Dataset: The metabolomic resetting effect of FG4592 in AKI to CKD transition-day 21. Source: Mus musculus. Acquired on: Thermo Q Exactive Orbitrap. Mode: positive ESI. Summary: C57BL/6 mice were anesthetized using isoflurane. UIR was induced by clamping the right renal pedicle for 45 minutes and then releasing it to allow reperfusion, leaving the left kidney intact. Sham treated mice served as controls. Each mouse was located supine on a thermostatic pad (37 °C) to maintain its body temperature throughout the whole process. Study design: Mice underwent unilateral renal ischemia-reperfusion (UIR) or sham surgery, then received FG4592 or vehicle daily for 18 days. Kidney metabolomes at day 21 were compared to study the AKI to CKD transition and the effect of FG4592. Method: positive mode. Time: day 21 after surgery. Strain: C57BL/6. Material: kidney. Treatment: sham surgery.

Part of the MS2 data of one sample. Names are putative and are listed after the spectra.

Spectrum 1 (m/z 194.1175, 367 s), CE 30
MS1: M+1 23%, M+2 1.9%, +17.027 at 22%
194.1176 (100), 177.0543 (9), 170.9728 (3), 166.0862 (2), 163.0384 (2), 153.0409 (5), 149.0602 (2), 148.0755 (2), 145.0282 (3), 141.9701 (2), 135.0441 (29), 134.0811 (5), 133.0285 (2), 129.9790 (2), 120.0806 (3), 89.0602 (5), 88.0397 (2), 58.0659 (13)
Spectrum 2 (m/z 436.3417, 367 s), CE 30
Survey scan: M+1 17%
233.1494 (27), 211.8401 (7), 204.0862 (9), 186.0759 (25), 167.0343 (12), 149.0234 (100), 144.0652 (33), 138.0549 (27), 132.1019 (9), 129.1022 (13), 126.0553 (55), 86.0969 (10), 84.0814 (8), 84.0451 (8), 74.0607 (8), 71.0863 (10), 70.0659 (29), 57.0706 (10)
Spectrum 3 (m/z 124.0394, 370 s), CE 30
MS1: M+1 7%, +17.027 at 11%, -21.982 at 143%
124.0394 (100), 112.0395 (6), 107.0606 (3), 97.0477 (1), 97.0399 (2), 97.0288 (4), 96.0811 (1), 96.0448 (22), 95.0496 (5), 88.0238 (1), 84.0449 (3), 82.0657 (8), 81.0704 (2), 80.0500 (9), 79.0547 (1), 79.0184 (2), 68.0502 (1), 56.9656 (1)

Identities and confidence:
1 (194.1175): The ion is C11H16NO2+.
Peak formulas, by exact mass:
  58.0659 C3H8N+
  88.0397 C3H6NO2+
  120.0806 C8H10N+
  135.0441 C8H7O2+
  148.0755 C9H10NO+
  149.0602 C9H9O2+
  166.0862 C9H12NO2+
  194.1176 precursor
2 (436.3417): The ion is C26H46NO4+.
Ranked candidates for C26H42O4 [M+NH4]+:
  Diisononyl phthalate, CC(C)CCCCCCOC(=O)c1ccccc1C(=O)OCCCCCCC(C)C, p=30%
  Dinonyl phthalate, CCCCCCCCCOC(=O)c1ccccc1C(=O)OCCCCCCCCC, p=5%
  Octyl decyl phthalate, CCCCCCCCCCOC(=O)c1ccccc1C(=O)OCCCCCCCC, p=5%
  none of these, p=60%
Peak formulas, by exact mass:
  57.0706 C4H9+
  70.0659 C4H8N+
  71.0863 C5H11+
  74.0607 C3H8NO+
  84.0451 C4H6NO+
  84.0814 C5H10N+
  86.0969 C5H12N+
  126.0553 C6H8NO2+
  132.1019 C6H14NO2+
  138.0549 C7H8NO2+
  144.0652 C6H10NO3+
  149.0234 C8H5O3+
  167.0343 C8H7O4+
  186.0759 C8H12NO4+
3 (124.0394): The ion is C6H6NO2+.
Ranked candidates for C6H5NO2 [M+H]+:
  nicotinic acid, O=C(O)c1cccnc1, p=30%
  none of these, p=70%
Peak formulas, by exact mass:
  68.0502 C4H6N+
  79.0184 C5H3O+
  80.0500 C5H6N+
  96.0448 C5H6NO+
  97.0288 C5H5O2+
  124.0394 precursor
